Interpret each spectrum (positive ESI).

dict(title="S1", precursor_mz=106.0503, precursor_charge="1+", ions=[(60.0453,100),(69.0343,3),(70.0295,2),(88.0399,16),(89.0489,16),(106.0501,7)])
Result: Best structure, with high confidence: SERINE, NC(CO)C(=O)O (C3H7NO3, [M+H]+). Class: Carboxylic acids and derivatives. It comes off at 12.1 min.
Annotated peaks: 106.0501 = precursor; 88.0399 = C3H6NO2+ loss of H2O; 60.0453 = C2H6NO+ loss of CH2O2
Chance of each structure for C3H7NO3 [M+H]+: SERINE, NC(CO)C(=O)O, p=91%; other, p=9%

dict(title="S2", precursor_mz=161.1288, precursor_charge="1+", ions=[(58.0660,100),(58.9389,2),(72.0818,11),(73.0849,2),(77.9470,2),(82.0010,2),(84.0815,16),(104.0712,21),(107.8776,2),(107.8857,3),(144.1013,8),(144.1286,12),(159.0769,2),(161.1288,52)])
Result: The ion is C7H17N2O2+. Class: Carboxylic acids and derivatives. It comes off at 13.5 min.
Annotated peaks: 161.1288 = precursor; 144.1013 = C7H14NO2+ loss of NH3; 104.0712 = C4H10NO2+ loss of C3H7N; 84.0815 = C5H10N+ loss of C2H7NO2; 72.0818 = C4H10N+ loss of C3H7NO2; 58.0660 = C3H8N+

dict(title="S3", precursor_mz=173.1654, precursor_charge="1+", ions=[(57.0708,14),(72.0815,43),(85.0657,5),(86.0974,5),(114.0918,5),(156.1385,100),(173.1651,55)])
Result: Likely formula C9H20N2O ([M+H]+, ion C9H21N2O+). Class: Carboximidic acids and derivatives. It comes off at 12.3 min.
Annotated peaks: 173.1651 = precursor; 156.1385 = C9H18NO+ loss of NH3; 114.0918 = C6H12NO+ loss of C3H9N; 86.0974 = C5H12N+ loss of C4H9NO; 85.0657 = C5H9O+ loss of C4H12N2; 72.0815 = C4H10N+; 57.0708 = C4H9+

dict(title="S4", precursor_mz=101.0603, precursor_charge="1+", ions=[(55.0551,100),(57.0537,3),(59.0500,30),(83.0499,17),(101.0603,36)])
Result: The ion is C5H9O2+. It comes off at 11.8 min.
Annotated peaks: 101.0603 = precursor; 83.0499 = C5H7O+ loss of H2O; 59.0500 = C3H7O+ loss of C2H2O; 55.0551 = C4H7+ loss of CH2O2

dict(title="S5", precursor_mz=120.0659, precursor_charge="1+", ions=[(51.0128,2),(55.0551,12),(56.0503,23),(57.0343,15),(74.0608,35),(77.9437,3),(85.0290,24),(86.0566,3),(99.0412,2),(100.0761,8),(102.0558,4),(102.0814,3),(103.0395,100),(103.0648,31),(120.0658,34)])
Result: The ion is C4H10NO3+. It comes off at 12.2 min.
Annotated peaks: 120.0658 = precursor; 103.0395 = C4H7O3+ loss of NH3; 85.0290 = C4H5O2+ loss of H2O + NH3; 74.0608 = C3H8NO+ loss of CH2O2; 57.0343 = C3H5O+ loss of CH5NO2; 56.0503 = C3H6N+ loss of CH2O2 + H2O
Chance of each structure for C4H9NO3 [M+H]+: 2-hydroxy-4-aminobutanoate, NCCC(O)C(=O)O, p=10%; other, p=90%

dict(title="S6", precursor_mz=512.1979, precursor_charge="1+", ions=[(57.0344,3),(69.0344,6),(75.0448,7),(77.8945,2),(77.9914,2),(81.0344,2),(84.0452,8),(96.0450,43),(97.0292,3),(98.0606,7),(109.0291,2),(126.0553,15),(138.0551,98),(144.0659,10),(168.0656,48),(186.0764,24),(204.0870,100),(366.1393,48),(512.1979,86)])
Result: The ion is C20H34NO14+. Class: Organooxygen compounds. It comes off at 14.7 min.
Annotated peaks: 512.1979 = precursor; 366.1393 = C14H24NO10+; 204.0870 = C8H14NO5+; 186.0764 = C8H12NO4+; 168.0656 = C8H10NO3+; 144.0659 = C6H10NO3+; 138.0551 = C7H8NO2+; 126.0553 = C6H8NO2+; 98.0606 = C5H8NO+; 96.0450 = C5H6NO+; 84.0452 = C4H6NO+; 75.0448 = C3H7O2+; 69.0344 = C4H5O+

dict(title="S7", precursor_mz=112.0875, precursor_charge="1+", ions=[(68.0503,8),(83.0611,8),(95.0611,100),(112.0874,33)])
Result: Histamine, NCCc1c[nH]cn1 or a close isomer (C5H9N3, [M+H]+). Class: Organonitrogen compounds. It comes off at 19.3 min.
Annotated peaks: 112.0874 = precursor; 95.0611 = C5H7N2+ loss of NH3; 83.0611 = C4H7N2+ loss of CH3N; 68.0503 = C4H6N+ loss of CH4N2
Chance of each structure for C5H9N3 [M+H]+: Histamine, NCCc1c[nH]cn1, p=48%; other, p=52%

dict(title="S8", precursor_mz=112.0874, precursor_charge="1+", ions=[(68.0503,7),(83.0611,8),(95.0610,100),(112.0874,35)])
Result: Histamine, NCCc1c[nH]cn1 or a close isomer (C5H9N3, [M+H]+). Class: Organonitrogen compounds. It comes off at 20.6 min.
Annotated peaks: 112.0874 = precursor; 95.0610 = C5H7N2+ loss of NH3; 83.0611 = C4H7N2+ loss of CH3N; 68.0503 = C4H6N+ loss of CH4N2
Chance of each structure for C5H9N3 [M+H]+: Histamine, NCCc1c[nH]cn1, p=48%; other, p=52%

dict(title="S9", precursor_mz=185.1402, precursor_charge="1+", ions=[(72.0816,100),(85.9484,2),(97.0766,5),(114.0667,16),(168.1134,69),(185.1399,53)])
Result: Likely formula C8H16N4O ([M+H]+, ion C8H17N4O+). It comes off at 17.4 min.
Annotated peaks: 185.1399 = precursor; 168.1134 = C8H14N3O+ loss of NH3; 114.0667 = C4H8N3O+ loss of C4H9N; 97.0766 = C5H9N2+ loss of C3H8N2O; 72.0816 = C4H10N+

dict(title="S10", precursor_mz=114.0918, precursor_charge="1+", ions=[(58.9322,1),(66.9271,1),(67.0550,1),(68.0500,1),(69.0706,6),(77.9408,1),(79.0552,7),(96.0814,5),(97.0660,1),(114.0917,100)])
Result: Likely formula C6H11NO ([M+H]+, ion C6H12NO+). It comes off at 24.5 min.
Annotated peaks: 114.0917 = precursor; 97.0660 = C6H9O+ loss of NH3; 96.0814 = C6H10N+ loss of H2O; 79.0552 = C6H7+ loss of H2O + NH3; 69.0706 = C5H9+ loss of CH3NO; 68.0500 = C4H6N+ loss of C2H6O; 67.0550 = C5H7+ loss of CH5NO
Chance of each structure for C6H11NO [M+H]+: Caprolactam, OC1=NCCCCC1, p=35%; other, p=65%

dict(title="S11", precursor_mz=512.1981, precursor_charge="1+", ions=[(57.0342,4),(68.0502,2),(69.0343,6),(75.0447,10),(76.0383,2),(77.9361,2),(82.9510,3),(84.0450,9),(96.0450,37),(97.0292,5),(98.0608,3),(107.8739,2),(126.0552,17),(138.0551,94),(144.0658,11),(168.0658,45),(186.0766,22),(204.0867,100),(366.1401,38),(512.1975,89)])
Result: The ion is C20H34NO14+. Class: Organooxygen compounds. It comes off at 15.1 min.
Annotated peaks: 512.1975 = precursor; 366.1401 = C14H24NO10+; 204.0867 = C8H14NO5+; 186.0766 = C8H12NO4+; 168.0658 = C8H10NO3+; 144.0658 = C6H10NO3+; 138.0551 = C7H8NO2+; 126.0552 = C6H8NO2+; 97.0292 = C5H5O2+; 96.0450 = C5H6NO+; 84.0450 = C4H6NO+; 75.0447 = C3H7O2+; 69.0343 = C4H5O+

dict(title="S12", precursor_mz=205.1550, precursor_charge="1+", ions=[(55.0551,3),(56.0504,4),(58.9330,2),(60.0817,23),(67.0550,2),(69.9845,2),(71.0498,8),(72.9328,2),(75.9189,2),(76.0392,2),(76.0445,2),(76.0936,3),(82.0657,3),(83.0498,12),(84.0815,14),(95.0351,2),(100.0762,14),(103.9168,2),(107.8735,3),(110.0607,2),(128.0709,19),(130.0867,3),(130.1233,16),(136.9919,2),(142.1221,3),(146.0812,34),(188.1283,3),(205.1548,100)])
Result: The ion is C9H21N2O3+. Class: Carboxylic acids and derivatives. It comes off at 15.1 min.
Annotated peaks: 205.1548 = precursor; 188.1283 = C9H18NO3+ loss of NH3; 146.0812 = C6H12NO3+ loss of C3H9N; 142.1221 = C8H16NO+ loss of CH5NO2; 130.1233 = C7H16NO+ loss of C2H5NO2; 130.0867 = C6H12NO2+ loss of C3H9NO; 128.0709 = C6H10NO2+ loss of C3H11NO; 110.0607 = C6H8NO+ loss of C3H13NO2; 100.0762 = C5H10NO+; 84.0815 = C5H10N+; 83.0498 = C5H7O+; 82.0657 = C5H8N+; 76.0392 = C2H6NO2+; 71.0498 = C4H7O+; 67.0550 = C5H7+; 60.0817 = C3H10N+; 56.0504 = C3H6N+; 55.0551 = C4H7+

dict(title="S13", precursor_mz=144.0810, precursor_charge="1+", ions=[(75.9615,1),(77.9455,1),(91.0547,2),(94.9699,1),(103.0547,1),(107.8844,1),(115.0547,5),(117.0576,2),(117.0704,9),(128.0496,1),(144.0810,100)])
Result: The ion is C10H10N+. It comes off at 22.7 min.
Annotated peaks: 144.0810 = precursor; 128.0496 = C9H6N+ loss of CH4; 117.0704 = C9H9+ loss of HCN; 117.0576 = C8H7N+•; 115.0547 = C9H7+ loss of CH3N; 103.0547 = C8H7+ loss of C2H3N; 91.0547 = C7H7+ loss of C3H3N

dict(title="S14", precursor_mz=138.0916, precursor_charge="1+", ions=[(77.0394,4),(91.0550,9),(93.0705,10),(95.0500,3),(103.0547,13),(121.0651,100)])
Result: The ion is C8H12NO+. It comes off at 17.3 min.
Annotated peaks: 121.0651 = C8H9O+ loss of NH3; 103.0547 = C8H7+ loss of H2O + NH3; 93.0705 = C7H9+ loss of CH3NO; 91.0550 = C7H7+ loss of CH5NO; 77.0394 = C6H5+ loss of C2H7NO

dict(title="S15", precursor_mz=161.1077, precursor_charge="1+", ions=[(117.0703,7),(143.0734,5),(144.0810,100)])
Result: Likely formula C10H12N2 ([M+H]+, ion C10H13N2+). Class: Indoles and derivatives. It comes off at 21.6 min.
Annotated peaks: 144.0810 = C10H10N+ loss of NH3; 117.0703 = C9H9+ loss of CH4N2
Chance of each structure for C10H12N2 [M+H]+: Tryptamine, NCCc1c[nH]c2ccccc12, p=20%; other, p=80%

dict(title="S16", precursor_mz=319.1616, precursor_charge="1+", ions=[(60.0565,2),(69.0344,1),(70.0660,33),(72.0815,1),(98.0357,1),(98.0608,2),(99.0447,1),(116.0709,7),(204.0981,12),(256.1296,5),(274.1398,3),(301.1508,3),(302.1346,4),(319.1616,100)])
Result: Likely formula C12H22N4O6 ([M+H]+, ion C12H23N4O6+). It comes off at 13.7 min.
Annotated peaks: 319.1616 = precursor; 302.1346 = C12H20N3O6+ loss of NH3; 301.1508 = C12H21N4O5+ loss of H2O; 274.1398 = C11H20N3O5+ loss of CH3NO; 256.1296 = C11H18N3O4+ loss of CH5NO2; 204.0981 = C7H14N3O4+; 116.0709 = C5H10NO2+; 98.0608 = C5H8NO+; 70.0660 = C4H8N+
Chance of each structure for C12H22N4O6 [M+H]+: Imidazolone A, NC(CCCN=C1NC(=O)C(CC(O)C(O)CO)N1)C(=O)O, p=11%; NC1=NC(CC(O)C(O)CO)C(=O)N1CCCC(N)C(=O)O, p=10%; NC(CCCN=C1NC(C(=O)O)CC(C(O)CO)N1)C(=O)O (in silico), p=3%; NC(CCCN=C1NCC(C(=O)C(O)C(O)CO)N1)C(=O)O (in silico), p=3%; other, p=73%

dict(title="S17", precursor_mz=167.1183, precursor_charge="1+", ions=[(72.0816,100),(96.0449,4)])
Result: Likely formula C9H14N2O ([M+H]+, ion C9H15N2O+). It comes off at 17.2 min.
Annotated peaks: 72.0816 = C4H10N+ loss of C5H5NO

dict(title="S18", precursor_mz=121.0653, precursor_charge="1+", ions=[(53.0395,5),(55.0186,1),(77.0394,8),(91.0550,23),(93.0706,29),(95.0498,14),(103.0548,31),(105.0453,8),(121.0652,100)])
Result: The ion is C8H9O+. It comes off at 17.3 min.
Annotated peaks: 121.0652 = precursor; 103.0548 = C8H7+ loss of H2O; 95.0498 = C6H7O+ loss of C2H2; 93.0706 = C7H9+ loss of CO; 91.0550 = C7H7+ loss of CH2O; 77.0394 = C6H5+ loss of C2H4O; 53.0395 = C4H5+ loss of C4H4O

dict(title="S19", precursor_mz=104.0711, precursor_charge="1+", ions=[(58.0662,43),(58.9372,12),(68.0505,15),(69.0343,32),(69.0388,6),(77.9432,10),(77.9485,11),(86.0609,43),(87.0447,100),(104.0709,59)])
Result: Likely formula C4H9NO2 ([M+H]+, ion C4H10NO2+). It comes off at 14.9 min.
Annotated peaks: 104.0709 = precursor; 87.0447 = C4H7O2+ loss of NH3; 86.0609 = C4H8NO+ loss of H2O; 69.0343 = C4H5O+ loss of H2O + NH3; 68.0505 = C4H6N+ loss of 2 H2O; 58.0662 = C3H8N+ loss of CH2O2
Chance of each structure for C4H9NO2 [M+H]+: gamma-Aminobutyric acid, NCCCC(=O)O, p=36%; other, p=64%

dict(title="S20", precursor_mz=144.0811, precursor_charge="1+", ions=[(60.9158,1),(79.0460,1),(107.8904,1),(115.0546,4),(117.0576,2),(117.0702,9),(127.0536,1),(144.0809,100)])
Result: The ion is C10H10N+. It comes off at 21.5 min.
Annotated peaks: 144.0809 = precursor; 127.0536 = C10H7+ loss of NH3; 117.0702 = C9H9+ loss of HCN; 117.0576 = C8H7N+•; 115.0546 = C9H7+ loss of CH3N

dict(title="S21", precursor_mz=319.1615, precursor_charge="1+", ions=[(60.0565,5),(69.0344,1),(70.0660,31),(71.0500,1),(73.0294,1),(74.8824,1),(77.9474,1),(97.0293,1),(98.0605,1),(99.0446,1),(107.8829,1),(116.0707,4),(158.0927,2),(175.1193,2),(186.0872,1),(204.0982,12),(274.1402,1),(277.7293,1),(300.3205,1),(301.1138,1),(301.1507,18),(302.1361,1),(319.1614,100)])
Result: Likely formula C12H22N4O6 ([M+H]+, ion C12H23N4O6+). Class: Carboxylic acids and derivatives. It comes off at 18.3 min.
Annotated peaks: 319.1614 = precursor; 301.1507 = C12H21N4O5+ loss of H2O; 204.0982 = C7H14N3O4+; 175.1193 = C6H15N4O2+; 158.0927 = C6H12N3O2+; 116.0707 = C5H10NO2+; 70.0660 = C4H8N+
Chance of each structure for C12H22N4O6 [M+H]+: Imidazolone A, NC(CCCN=C1NC(=O)C(CC(O)C(O)CO)N1)C(=O)O, p=12%; NC1=NC(CC(O)C(O)CO)C(=O)N1CCCC(N)C(=O)O, p=10%; NC(CCCN=C1NC(C(=O)O)CC(C(O)CO)N1)C(=O)O (in silico), p=3%; NC(CCCN=C1NCC(C(=O)C(O)C(O)CO)N1)C(=O)O (in silico), p=3%; other, p=72%

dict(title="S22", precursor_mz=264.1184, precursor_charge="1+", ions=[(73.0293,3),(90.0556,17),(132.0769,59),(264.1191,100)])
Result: Likely formula C9H17N3O6 ([M+H]+, ion C9H18N3O6+). Class: Carboxylic acids and derivatives. It comes off at 12.1 min.
Annotated peaks: 264.1191 = precursor; 132.0769 = C4H10N3O2+; 90.0556 = C3H8NO2+; 73.0293 = C3H5O2+
Chance of each structure for C9H17N3O6 [M+H]+: Creatine riboside, CN(CC(=O)O)C(N)=NC1OC(CO)C(O)C1O, p=35%; CN(CC(=O)OC1OCC(O)C(O)C1O)C(=N)N (in silico), p=3%; other, p=62%

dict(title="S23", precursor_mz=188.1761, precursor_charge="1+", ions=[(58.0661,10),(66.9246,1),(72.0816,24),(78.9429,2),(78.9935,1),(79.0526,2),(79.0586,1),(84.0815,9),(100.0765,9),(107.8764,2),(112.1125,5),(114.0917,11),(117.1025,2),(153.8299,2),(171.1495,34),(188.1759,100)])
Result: [M+H]+, C9H21N3O, CC(=O)NCCCCNCCCN, N8-Acetylspermidine [level 2] The spectrum does not separate it from N1-Acetylspermidine (CC(=O)NCCCNCCCCN). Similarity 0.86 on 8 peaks. It comes off at 19.3 min.
Annotated peaks: 188.1759 = precursor; 171.1495 = C9H19N2O+ loss of NH3; 114.0917 = C6H12NO+ loss of C3H10N2; 112.1125 = C7H14N+ loss of C2H8N2O; 100.0765 = C5H10NO+ loss of C4H12N2; 84.0815 = C5H10N+; 72.0816 = C4H10N+; 58.0661 = C3H8N+

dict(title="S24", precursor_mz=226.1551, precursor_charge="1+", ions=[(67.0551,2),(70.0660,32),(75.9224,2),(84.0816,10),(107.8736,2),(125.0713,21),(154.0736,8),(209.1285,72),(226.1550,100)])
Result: Likely formula C11H19N3O2 ([M+H]+, ion C11H20N3O2+). Class: Carboxylic acids and derivatives. It comes off at 14.4 min.
Annotated peaks: 226.1550 = precursor; 209.1285 = C11H17N2O2+ loss of NH3; 154.0736 = C7H10N2O2+•; 125.0713 = C6H9N2O+; 84.0816 = C5H10N+; 70.0660 = C4H8N+
Chance of each structure for C11H19N3O2 [M+H]+: NCCCCC1NC(=O)C2CCCN2C1=O, p=30%; other, p=70%

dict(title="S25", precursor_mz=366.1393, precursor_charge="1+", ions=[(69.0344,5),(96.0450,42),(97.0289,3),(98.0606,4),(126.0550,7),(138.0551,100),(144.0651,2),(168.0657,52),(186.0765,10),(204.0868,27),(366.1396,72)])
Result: The ion is C14H24NO10+. Class: Organooxygen compounds. It comes off at 15.0 min.
Annotated peaks: 366.1396 = precursor; 204.0868 = C8H14NO5+; 186.0765 = C8H12NO4+; 168.0657 = C8H10NO3+; 138.0551 = C7H8NO2+; 126.0550 = C6H8NO2+; 96.0450 = C5H6NO+; 69.0344 = C4H5O+

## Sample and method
Organism or sample type: Homo sapiens
Instrument: Thermo Q Exactive HF hybrid Orbitrap
Study design: Global polar stool metabolomics in children at high risk of peanut allergy, comparing those who developed peanut allergy with those who stayed tolerant. Stool was sampled in infancy and again in mid-childhood from the same children.
Material: feces
Time: infancy
Clinical group: peanut allergic
Sample: chromatography: HILIC; SeQuant ZIC-pHILIC (150 x 2.1 mm,5um); allergic infant: Allergic infant
Dataset: Stool global metabolite levels in peanut allergy (Part 2)
